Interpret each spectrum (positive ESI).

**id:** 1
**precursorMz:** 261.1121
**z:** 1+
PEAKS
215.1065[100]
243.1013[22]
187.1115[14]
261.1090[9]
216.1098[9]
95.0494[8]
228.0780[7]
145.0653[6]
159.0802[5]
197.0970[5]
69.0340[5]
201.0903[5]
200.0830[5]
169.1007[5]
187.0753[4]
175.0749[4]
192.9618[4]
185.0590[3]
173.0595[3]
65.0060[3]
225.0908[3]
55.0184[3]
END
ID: Tentative: 8,9-epoxy-14-oxo-germacra-1,10E,4,5Z,7,11-trienolide (C15H16O4, [M+H]+), C=C1C(=O)OC2C=C(C)CCC=C(C=O)C3OC3C12, or a close isomer. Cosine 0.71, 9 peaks. Retention time: 132 s.
Peak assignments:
- 159.0802 C11H11O+ (C4H6O3 lost)
- 169.1007 C13H13+ (C2H4O4 lost)
- 173.0595 C11H9O2+ (C4H8O2 lost)
- 187.1115 C13H15O+ (C2H2O3 lost)
- 197.0970 C14H13O+ (CH2O2 + H2O lost)
- 215.1065 C14H15O2+ (CH2O2 lost)
- 225.0908 C15H13O2+ (2 H2O lost)
- 243.1013 C15H15O3+ (H2O lost)

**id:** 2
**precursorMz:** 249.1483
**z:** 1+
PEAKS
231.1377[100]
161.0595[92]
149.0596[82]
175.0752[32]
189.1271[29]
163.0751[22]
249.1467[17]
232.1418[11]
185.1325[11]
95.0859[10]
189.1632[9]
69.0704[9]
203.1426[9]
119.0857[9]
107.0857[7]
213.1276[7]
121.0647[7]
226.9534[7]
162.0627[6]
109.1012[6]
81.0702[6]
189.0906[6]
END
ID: Tentative: Atractylenolide III (C15H20O3, [M+H]+), C1CCC(=C)C2CC3=C(C)C(=O)OC3(O)CC12C, or a close isomer. Compound class: Lipids and lipid-like molecules / Prenol lipids. Retention time: 250 s.
Peak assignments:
- 81.0702 C6H9+ (C9H12O3 lost)
- 95.0859 C7H11+ (C8H10O3 lost)
- 107.0857 C8H11+ (C7H10O3 lost)
- 119.0857 C9H11+ (C6H10O3 lost)
- 121.0647 C8H9O+ (C7H12O2 lost)
- 149.0596 C9H9O2+ (C6H12O lost)
- 161.0595 C10H9O2+ (C5H12O lost)
- 163.0751 C10H11O2+ (C5H10O lost)
- 175.0752 C11H11O2+ (C4H10O lost)
- 185.1325 C14H17+ (CH2O2 + H2O lost)
- 189.0906 C12H13O2+ (C3H8O lost)
- 189.1271 C13H17O+ (C2H4O2 lost)
- 203.1426 C14H19O+ (CH2O2 lost)
- 213.1276 C15H17O+ (2 H2O lost)
- 231.1377 C15H19O2+ (H2O lost)
- 249.1467 C15H21O3+ (precursor)

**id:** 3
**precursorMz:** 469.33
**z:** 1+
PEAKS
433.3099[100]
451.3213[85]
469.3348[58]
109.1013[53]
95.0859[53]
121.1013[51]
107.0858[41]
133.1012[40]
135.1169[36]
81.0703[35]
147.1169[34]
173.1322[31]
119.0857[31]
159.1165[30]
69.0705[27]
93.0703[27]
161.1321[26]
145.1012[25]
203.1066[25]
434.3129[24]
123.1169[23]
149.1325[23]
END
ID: Ion C30H45O4+; neutral C30H44O4, RDBE 9; structure open. Retention time: 346 s.
Peak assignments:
- 69.0705 C5H9+
- 81.0703 C6H9+
- 93.0703 C7H9+
- 95.0859 C7H11+
- 107.0858 C8H11+
- 109.1013 C8H13+
- 119.0857 C9H11+
- 203.1066 C13H15O2+
- 433.3099 C30H41O2+ (2 H2O lost)
- 451.3213 C30H43O3+ (H2O lost)
- 469.3348 C30H45O4+ (precursor)

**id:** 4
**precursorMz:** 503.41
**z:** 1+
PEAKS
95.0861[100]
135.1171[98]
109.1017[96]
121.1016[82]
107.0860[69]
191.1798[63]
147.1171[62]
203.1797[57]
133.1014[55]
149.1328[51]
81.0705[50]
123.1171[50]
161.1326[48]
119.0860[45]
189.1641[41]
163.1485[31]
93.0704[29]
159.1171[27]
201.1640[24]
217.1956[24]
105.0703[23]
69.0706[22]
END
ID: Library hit: CC(=O)OC(C)(C)C1CCC(C)(C2CCC3(C)C2CCC2C4(C)CCC(O)C(C)(C)C4CCC23C)O1; C32H54O4; [M+H]+. Retention time: 424 s.
Peak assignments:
- 69.0706 C5H9+
- 81.0705 C6H9+
- 93.0704 C7H9+
- 95.0861 C7H11+
- 105.0703 C8H9+
- 107.0860 C8H11+
- 109.1017 C8H13+
- 119.0860 C9H11+
- 163.1485 C12H19+
- 191.1798 C14H23+
- 201.1640 C15H21+
- 203.1797 C15H23+
- 217.1956 C16H25+

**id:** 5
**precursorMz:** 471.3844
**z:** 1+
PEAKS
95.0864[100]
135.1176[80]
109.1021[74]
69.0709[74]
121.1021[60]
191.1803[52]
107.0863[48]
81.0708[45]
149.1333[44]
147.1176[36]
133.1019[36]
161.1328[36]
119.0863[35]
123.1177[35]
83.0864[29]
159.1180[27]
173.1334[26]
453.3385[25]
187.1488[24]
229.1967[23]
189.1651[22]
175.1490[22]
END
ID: Formula C31H50O3, ion [M+H]+. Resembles Eburicoic acid (C=C(CCC(C(=O)O)C1CCC2(C)C3=C(CCC12C)C1(C)CCC(O)C(C)(C)C1CC3)C(C)C) but not peak for peak; possibly an isomer. Belongs to Prenol lipids. Retention time: 454 s.
Peak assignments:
- 69.0709 C5H9+
- 81.0708 C6H9+
- 83.0864 C6H11+
- 95.0864 C7H11+
- 107.0863 C8H11+
- 109.1021 C8H13+
- 119.0863 C9H11+

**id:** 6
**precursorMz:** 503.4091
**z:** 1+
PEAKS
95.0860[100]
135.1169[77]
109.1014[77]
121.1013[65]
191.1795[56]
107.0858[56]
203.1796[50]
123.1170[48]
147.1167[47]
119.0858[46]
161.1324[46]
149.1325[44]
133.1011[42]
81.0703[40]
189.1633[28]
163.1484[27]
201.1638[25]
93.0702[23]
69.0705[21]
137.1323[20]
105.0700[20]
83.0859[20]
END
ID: Level 2: C32H54O4 | [M+H]+ | CC(=O)OC(C)(C)C1CCC(C)(C2CCC3(C)C2CCC2C4(C)CCC(O)C(C)(C)C4CCC23C)O1. Retention time: 464 s.
Peak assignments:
- 69.0705 C5H9+
- 81.0703 C6H9+
- 83.0859 C6H11+
- 93.0702 C7H9+
- 95.0860 C7H11+
- 105.0700 C8H9+
- 107.0858 C8H11+
- 109.1014 C8H13+
- 119.0858 C9H11+
- 137.1323 C10H17+
- 163.1484 C12H19+
- 191.1795 C14H23+
- 201.1638 C15H21+
- 203.1796 C15H23+

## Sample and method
Organism: Euphorbiaceae
Instrument: Q-Exactive Plus
Preparation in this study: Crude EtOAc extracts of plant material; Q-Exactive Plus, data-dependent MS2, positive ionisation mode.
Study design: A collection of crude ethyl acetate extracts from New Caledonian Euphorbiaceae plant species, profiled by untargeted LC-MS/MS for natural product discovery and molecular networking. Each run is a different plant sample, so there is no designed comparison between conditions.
Extract: ethyl acetate
Setting: New Caledonia
Method: Q-Exactive Plus, ddMS2, positive mode
Material: plant crude extract
Study: New Caledonian Euphorbiaceae part1
